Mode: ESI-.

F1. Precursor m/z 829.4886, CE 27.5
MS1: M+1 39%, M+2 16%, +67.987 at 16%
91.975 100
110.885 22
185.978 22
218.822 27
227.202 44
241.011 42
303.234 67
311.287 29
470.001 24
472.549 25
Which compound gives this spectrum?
Fragments are those of a phosphatidylinositol. Mass fits PI 14:0_20:4, C43H75O13P, as [M-H]-. Chain lengths come from the fragments; sn-positions and double-bond positions are open. RT = 6.5 min.
Peak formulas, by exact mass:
227.202 C14H27O2-
241.011 C6H10O8P-
303.234 C20H31O2-

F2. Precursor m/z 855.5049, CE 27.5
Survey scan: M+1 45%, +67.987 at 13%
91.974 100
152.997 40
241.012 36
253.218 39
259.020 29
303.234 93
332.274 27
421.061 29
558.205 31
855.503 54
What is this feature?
Level 3: PI 16:1_20:4 | C45H77O13P | [M-H]-. Chain lengths come from the fragments; sn-positions and double-bond positions are open. RT = 6.6 min.
Peak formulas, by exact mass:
152.997 C3H6O5P-
241.012 C6H10O8P-
253.218 C16H29O2-
303.234 C20H31O2-
855.503 C45H76O13P- precursor

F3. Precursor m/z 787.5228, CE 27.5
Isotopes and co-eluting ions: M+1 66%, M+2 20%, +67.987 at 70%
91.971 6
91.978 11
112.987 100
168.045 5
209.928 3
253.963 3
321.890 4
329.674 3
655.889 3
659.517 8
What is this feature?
The ion is C39H77N2NaO10P-. Another ion of the same compound would help confirm this. RT = 6.9 min

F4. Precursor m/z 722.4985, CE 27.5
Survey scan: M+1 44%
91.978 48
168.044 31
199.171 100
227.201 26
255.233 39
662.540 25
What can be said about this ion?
C37H73NO10P-; most likely C36H72NO8P as [M+HCOO]-. No structure assigned. Class: Glycerophospholipids. RT = 7.4 min.
Peak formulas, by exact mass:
168.044 C4H11NO4P-
199.171 C12H23O2-
227.201 C14H27O2-
255.233 C16H31O2-

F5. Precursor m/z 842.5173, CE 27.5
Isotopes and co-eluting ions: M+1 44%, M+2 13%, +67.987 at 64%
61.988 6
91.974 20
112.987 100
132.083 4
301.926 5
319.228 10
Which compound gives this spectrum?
The ion is C42H78NNaO12P-. Another ion of the same compound would help confirm this. RT = 7.5 min.
Peak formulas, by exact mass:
132.083 C9H10N-

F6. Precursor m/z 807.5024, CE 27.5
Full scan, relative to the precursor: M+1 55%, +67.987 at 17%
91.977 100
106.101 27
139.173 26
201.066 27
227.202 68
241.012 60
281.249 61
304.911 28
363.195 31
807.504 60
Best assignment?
PI 14:0_18:1, C41H77O13P, [M-H]-; phosphatidylinositol by its class-specific fragments. RT = 7.6 min.
Peak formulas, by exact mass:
227.202 C14H27O2-
241.012 C6H10O8P-
281.249 C18H33O2-
363.195 C17H32O6P-
807.504 C41H76O13P- precursor

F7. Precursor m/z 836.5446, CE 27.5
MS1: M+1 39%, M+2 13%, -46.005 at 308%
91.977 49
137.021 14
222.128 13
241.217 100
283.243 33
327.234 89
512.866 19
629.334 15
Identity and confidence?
The ion is C46H79NO10P-. Class: Glycerophospholipids. RT = 7.7 min.
Peak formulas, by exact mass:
241.217 C15H29O2-
283.243 C21H31-

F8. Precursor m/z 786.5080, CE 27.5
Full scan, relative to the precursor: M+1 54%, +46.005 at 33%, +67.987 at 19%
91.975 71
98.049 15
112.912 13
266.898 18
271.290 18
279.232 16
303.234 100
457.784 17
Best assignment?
C45H73NO8P-; most likely C45H74NO8P as [M-H]-. No structure assigned. Class: Glycerophospholipids. RT = 7.8 min.
Peak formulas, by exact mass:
279.232 C18H31O2-
303.234 C20H31O2-

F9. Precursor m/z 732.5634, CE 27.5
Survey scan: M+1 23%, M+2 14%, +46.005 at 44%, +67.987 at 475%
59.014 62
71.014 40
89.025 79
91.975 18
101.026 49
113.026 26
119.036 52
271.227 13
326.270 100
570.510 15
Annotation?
[M-H]- of HexCer 34:0;O4, C40H79NO10. RT = 7.8 min.
Peak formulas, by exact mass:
59.014 C2H3O2-
71.014 C3H3O2-
89.025 C3H5O3-
101.026 C4H5O3-
113.026 C5H5O3-
119.036 C4H7O4-
271.227 C16H31O3-
326.270 C19H36NO3-
570.510 C34H68NO5-

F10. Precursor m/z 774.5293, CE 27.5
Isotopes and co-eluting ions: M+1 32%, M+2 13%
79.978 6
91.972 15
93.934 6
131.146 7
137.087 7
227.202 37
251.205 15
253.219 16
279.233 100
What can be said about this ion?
C41H77NO10P-; most likely C40H76NO8P as [M+HCOO]-. No structure assigned. Class: Glycerophospholipids. RT = 7.9 min.
Peak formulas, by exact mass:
227.202 C14H27O2-
251.205 C16H27O2-
253.219 C16H29O2-
279.233 C18H31O2-

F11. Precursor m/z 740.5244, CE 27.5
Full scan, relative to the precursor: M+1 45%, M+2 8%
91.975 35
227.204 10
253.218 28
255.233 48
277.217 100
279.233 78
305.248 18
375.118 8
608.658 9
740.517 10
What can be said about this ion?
C41H75NO8P-; most likely C41H76NO8P as [M-H]-. No structure assigned. Class: Glycerophospholipids. RT = 8.1 min.
Peak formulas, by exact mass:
227.204 C14H27O2-
253.218 C16H29O2-
255.233 C16H31O2-
277.217 C18H29O2-
279.233 C18H31O2-
305.248 C20H33O2-
740.517 C41H75NO8P- precursor
Ranked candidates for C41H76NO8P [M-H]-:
CCCCCC=CCC=CCCCCCCCC(=O)OCC(COP(=O)(O)OCCN(C)C)OC(=O)CCCCCCCC=CCCCCCC (0.13)
CCCCCC=CCC=CCCCCCCCC(=O)OC(COC(=O)CCCCCCCC=CCCCCCC)COP(=O)(O)OCCN(C)C (0.05)
something else (0.82)

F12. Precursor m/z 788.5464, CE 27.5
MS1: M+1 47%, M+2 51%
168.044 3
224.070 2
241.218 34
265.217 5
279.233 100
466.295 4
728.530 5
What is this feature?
Fragments are those of a phosphatidylcholine. Mass fits PC 15:0_18:2, C41H78NO8P, as [M+HCOO]-. Chain lengths come from the fragments; sn-positions and double-bond positions are open. RT = 8.3 min.
Peak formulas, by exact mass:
241.218 C15H29O2-
265.217 C17H29O2-
279.233 C18H31O2-

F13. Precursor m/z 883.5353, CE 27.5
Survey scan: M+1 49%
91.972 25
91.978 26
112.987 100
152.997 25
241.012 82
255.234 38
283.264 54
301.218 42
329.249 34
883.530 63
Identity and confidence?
phosphatidylinositol; PI 38:5; C47H81O13P; [M-H]-. Only the total of carbons and double bonds is known. RT = 8.6 min.
Peak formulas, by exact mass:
112.987 C4HO4-
152.997 C3H6O5P-
241.012 C6H10O8P-
255.234 C16H31O2-
283.264 C18H35O2-
301.218 C20H29O2-
329.249 C22H33O2-
883.530 C47H80O13P- precursor

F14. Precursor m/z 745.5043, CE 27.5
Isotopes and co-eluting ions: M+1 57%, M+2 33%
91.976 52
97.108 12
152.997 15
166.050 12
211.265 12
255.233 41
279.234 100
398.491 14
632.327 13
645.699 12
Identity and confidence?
Head-group and chain ions give phosphatidylglycerol (or its isomer BMP): PG 16:0_18:2, C40H75O10P, [M-H]-. RT = 8.6 min.
Peak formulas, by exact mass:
152.997 C3H6O5P-
255.233 C16H31O2-
279.234 C18H31O2-

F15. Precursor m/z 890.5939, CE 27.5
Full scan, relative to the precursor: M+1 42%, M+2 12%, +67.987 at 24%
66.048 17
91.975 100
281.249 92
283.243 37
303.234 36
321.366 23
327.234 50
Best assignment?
The ion is C50H85NO10P-. Class: Glycerophospholipids. RT = 8.6 min.
Peak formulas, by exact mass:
281.249 C18H33O2-
283.243 C21H31-
303.234 C20H31O2-

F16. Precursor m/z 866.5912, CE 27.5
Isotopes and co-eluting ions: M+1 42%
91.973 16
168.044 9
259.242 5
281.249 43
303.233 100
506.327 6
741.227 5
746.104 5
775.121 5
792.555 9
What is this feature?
phosphatidylcholine; PC 18:1_20:4; C46H82NO8P; [M+CH3COO]-. RT = 9.0 min.
Peak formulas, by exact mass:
168.044 C4H11NO4P-
259.242 C19H31-
281.249 C18H33O2-
303.233 C20H31O2-
506.327 C25H49NO7P-
792.555 C45H79NO8P- loss of C3H6O2

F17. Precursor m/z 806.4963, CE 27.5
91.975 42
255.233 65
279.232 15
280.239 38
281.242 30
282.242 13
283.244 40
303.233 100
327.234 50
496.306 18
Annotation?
[M-H+HCOONa]- of PE 36:4, C41H74NO8P. Another ion of the same compound would help confirm this. RT = 9.3 min.
Peak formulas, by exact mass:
255.233 C16H31O2-
282.242 C15H33NNaO2-
283.244 C21H31-

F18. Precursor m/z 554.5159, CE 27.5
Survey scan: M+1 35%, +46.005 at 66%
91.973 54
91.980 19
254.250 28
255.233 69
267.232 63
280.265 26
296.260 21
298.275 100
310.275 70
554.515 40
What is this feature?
The ion is C34H68NO4-. Class: Sphingolipids. RT = 9.4 min.
Peak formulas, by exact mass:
254.250 C16H32NO-
255.233 C16H31O2-
267.232 C17H31O2-
280.265 C18H34NO-
296.260 C18H34NO2-
298.275 C18H36NO2-
310.275 C19H36NO2-
554.515 C34H68NO4- precursor

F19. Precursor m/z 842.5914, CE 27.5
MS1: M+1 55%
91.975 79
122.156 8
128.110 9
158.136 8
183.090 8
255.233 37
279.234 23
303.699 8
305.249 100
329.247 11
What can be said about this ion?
The ion is C46H85NO10P-. Class: Glycerophospholipids. RT = 9.7 min.
Peak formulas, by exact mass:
255.233 C16H31O2-
279.234 C18H31O2-
305.249 C20H33O2-
329.247 C22H33O2-

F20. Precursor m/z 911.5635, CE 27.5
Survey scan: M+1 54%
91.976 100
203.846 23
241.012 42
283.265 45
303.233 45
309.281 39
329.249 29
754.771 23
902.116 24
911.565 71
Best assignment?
Lipid: PI 40:5 (C49H85O13P, [M-H]-). Sum composition; the individual chains are not resolved. RT = 9.7 min.
Peak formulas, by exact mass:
241.012 C6H10O8P-
283.265 C18H35O2-
303.233 C20H31O2-
309.281 C20H37O2-
329.249 C22H33O2-
911.565 C49H84O13P- precursor

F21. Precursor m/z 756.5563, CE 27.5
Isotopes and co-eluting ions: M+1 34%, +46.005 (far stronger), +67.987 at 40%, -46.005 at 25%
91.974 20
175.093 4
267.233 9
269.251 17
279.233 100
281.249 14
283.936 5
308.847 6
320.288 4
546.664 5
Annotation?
The ion is C42H79NO8P-. Class: Glycerophospholipids. RT = 9.9 min.
Peak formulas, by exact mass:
267.233 C17H31O2-
269.251 C17H33O2-
279.233 C18H31O2-
281.249 C18H33O2-

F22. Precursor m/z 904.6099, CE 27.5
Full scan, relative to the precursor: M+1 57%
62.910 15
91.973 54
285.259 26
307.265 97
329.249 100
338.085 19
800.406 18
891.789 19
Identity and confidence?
C51H87NO10P-; most likely C50H86NO8P as [M+HCOO]-. No structure assigned. Class: Glycerophospholipids. RT = 10.0 min.
Peak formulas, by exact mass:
285.259 C21H33-
307.265 C20H35O2-
329.249 C22H33O2-
338.085 C22H12NO3-

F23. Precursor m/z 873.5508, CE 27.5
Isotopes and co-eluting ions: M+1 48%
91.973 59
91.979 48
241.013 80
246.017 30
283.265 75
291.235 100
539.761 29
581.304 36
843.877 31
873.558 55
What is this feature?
phosphatidylinositol; PI 18:0_19:3; C46H83O13P; [M-H]-. RT = 10.1 min.
Peak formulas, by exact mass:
283.265 C18H35O2-
291.235 C19H31O2-
873.558 C46H82O13P- precursor

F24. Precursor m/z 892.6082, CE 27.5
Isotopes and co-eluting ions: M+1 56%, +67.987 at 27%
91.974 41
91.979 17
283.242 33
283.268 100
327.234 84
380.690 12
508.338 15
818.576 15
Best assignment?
Lipid: PC 18:0_22:6 (C48H84NO8P, [M+CH3COO]-). Double-bond positions are not determined. RT = 10.3 min

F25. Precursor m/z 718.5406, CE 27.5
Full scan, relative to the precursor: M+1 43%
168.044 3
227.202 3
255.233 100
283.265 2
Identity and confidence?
The ion is C39H77NO8P-. Class: Glycerophospholipids. RT = 10.4 min.
Peak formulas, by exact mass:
255.233 C16H31O2-

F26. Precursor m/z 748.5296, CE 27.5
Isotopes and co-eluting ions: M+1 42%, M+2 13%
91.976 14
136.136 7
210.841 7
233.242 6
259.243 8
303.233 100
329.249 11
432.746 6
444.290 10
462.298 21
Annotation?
C43H75NO7P-; most likely C43H76NO7P as [M-H]-. No structure assigned. Class: Glycerophospholipids. RT = 10.5 min.
Peak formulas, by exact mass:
259.243 C19H31-
303.233 C20H31O2-
329.249 C22H33O2-
444.290 C23H43NO5P-
462.298 C23H45NO6P-

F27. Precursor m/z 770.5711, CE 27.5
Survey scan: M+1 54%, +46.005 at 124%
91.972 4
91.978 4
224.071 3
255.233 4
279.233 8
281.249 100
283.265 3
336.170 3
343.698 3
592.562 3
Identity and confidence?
C43H81NO8P-; most likely C43H82NO8P as [M-H]-. No structure assigned. Class: Glycerophospholipids. RT = 10.5 min.
Peak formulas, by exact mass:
279.233 C18H31O2-
281.249 C18H33O2-
Ranked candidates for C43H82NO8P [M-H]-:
PE-NMe2(18:1(11Z)/18:1(9Z)), CCCCCCC=CCCCCCCCCCC(=O)OCC(COP(=O)(O)OCCN(C)C)OC(=O)CCCCCCCC=CCCCCCCCC (0.14)
something else (0.86)

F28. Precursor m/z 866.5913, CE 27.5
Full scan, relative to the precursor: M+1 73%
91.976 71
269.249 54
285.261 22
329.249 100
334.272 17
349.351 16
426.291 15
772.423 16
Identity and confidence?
Tentative composition C48H85NO10P-. RT = 10.5 min.
Peak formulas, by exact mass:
269.249 C17H33O2-
285.261 C21H33-
329.249 C22H33O2-
349.351 C24H45O-

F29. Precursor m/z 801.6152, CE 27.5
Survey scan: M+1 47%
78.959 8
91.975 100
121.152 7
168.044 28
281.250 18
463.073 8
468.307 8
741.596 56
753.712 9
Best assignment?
[M+HCOO]- of SM 38:2;O2, C43H85N2O6P (rule-based lipid annotation). Sum composition; the individual chains are not resolved. RT = 10.5 min.
Peak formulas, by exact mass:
78.959 O3P-
168.044 C4H11NO4P-
281.250 C18H33O2-
468.307 C22H47NO7P-
741.596 C42H82N2O6P- loss of C2H4O2

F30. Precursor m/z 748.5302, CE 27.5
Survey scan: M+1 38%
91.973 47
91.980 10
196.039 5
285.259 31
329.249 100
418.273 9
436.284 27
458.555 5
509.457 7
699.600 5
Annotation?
C43H75NO7P-; most likely C43H76NO7P as [M-H]-. No structure assigned. Class: Glycerophospholipids. RT = 10.9 min.
Peak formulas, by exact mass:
196.039 C5H11NO5P-
285.259 C21H33-
329.249 C22H33O2-
418.273 C21H41NO5P-
436.284 C21H43NO6P-
509.457 C32H61O4-

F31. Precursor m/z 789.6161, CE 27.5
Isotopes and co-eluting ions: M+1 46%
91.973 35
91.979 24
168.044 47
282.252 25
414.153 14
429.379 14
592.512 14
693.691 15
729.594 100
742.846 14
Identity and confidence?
SM 37:1;O2, C42H85N2O6P, [M+HCOO]-; sphingomyelin by its class-specific fragments. Sum composition; the individual chains are not resolved. RT = 11.6 min.
Peak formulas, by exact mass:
168.044 C4H11NO4P-
429.379 C29H49O2-
729.594 C41H82N2O6P- loss of C2H4O2

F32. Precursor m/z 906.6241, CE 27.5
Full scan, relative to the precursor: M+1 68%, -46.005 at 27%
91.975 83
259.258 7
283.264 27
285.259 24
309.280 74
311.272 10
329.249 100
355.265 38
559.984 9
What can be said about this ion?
The ion is C51H89NO10P-. Class: Glycerophospholipids. RT = 11.7 min.
Peak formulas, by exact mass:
283.264 C18H35O2-
285.259 C21H33-
309.280 C20H37O2-
329.249 C22H33O2-

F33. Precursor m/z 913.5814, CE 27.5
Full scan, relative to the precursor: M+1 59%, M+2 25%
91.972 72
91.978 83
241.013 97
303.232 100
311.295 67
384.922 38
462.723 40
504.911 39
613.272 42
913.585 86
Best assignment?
phosphatidylinositol; PI 20:0_20:4; C49H87O13P; [M-H]-. Double-bond positions are not determined. RT = 11.8 min.
Peak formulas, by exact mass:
241.013 C6H10O8P-
303.232 C20H31O2-
311.295 C20H39O2-
913.585 C49H86O13P- precursor

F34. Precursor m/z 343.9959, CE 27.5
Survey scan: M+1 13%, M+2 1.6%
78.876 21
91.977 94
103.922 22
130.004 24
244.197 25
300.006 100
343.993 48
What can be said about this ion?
No confident match or formula. RT = 12.3 min

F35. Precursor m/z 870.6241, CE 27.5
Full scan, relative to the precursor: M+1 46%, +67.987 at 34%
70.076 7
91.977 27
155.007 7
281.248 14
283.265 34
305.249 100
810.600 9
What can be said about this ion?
C48H89NO10P-; most likely C47H88NO8P as [M+HCOO]-. No structure assigned. Class: Glycerophospholipids. RT = 12.5 min.
Peak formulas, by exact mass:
281.248 C18H33O2-
283.265 C18H35O2-
305.249 C20H33O2-
810.600 C46H85NO8P- loss of C2H4O2

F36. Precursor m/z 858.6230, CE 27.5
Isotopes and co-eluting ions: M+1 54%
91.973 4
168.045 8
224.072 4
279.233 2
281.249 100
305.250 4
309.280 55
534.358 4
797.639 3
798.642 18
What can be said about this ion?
C47H89NO10P-; most likely C46H88NO8P as [M+HCOO]-. No structure assigned. Class: Glycerophospholipids. RT = 12.9 min.
Peak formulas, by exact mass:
168.045 C4H11NO4P-
281.249 C18H33O2-
309.280 C20H37O2-

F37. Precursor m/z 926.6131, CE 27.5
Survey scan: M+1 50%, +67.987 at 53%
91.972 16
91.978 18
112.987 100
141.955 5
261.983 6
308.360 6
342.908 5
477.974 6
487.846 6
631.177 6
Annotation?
The ion is C48H90NNaO12P-. Another ion of the same compound would help confirm this. RT = 13.2 min

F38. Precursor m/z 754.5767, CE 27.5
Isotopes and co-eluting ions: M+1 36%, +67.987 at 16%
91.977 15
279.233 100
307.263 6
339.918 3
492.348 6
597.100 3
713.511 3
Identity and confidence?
C43H81NO7P-; most likely C43H82NO7P as [M-H]-. No structure assigned. Class: Glycerophospholipids. RT = 15.0 min.
Peak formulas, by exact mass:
279.233 C18H31O2-
307.263 C20H35O2-
492.348 C25H51NO6P-

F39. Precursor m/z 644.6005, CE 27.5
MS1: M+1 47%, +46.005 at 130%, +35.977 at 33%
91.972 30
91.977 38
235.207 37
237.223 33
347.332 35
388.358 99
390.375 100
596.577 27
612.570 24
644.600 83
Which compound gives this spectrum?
[M-H]- of Cer 42:3;O2, C42H79NO3. RT = 15.3 min.
Peak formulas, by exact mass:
235.207 C16H27O-
237.223 C16H29O-
347.332 C24H43O-
388.358 C26H46NO-
390.375 C26H48NO-
596.577 C41H74NO- loss of CH4O2
612.570 C41H74NO2- loss of CH4O
644.600 C42H78NO3- precursor

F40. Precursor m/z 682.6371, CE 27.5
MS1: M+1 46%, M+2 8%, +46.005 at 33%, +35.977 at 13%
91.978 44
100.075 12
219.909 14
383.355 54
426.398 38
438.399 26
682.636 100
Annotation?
The ion is C42H84NO5-. Class: Sphingolipids. RT = 16.9 min.
Peak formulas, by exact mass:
383.355 C24H47O3-
426.398 C26H52NO3-
438.399 C27H52NO3-
682.636 C42H84NO5- precursor

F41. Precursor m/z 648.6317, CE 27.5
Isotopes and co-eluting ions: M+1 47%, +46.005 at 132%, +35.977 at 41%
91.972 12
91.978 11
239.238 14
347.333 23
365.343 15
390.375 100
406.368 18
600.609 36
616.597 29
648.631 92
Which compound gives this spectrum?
The ion is C42H82NO3-. Class: Sphingolipids. RT = 17.0 min.
Peak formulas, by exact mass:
239.238 C16H31O-
347.333 C24H43O-
365.343 C24H45O2-
390.375 C26H48NO-
406.368 C26H48NO2-
600.609 C41H78NO- loss of CH4O2
648.631 C42H82NO3- precursor

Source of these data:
MS platform: Thermo Q Exactive Orbitrap
Study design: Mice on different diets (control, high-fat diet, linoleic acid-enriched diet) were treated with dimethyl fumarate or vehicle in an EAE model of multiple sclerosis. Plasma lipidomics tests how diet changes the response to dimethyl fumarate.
Run type: pooled QC
Sample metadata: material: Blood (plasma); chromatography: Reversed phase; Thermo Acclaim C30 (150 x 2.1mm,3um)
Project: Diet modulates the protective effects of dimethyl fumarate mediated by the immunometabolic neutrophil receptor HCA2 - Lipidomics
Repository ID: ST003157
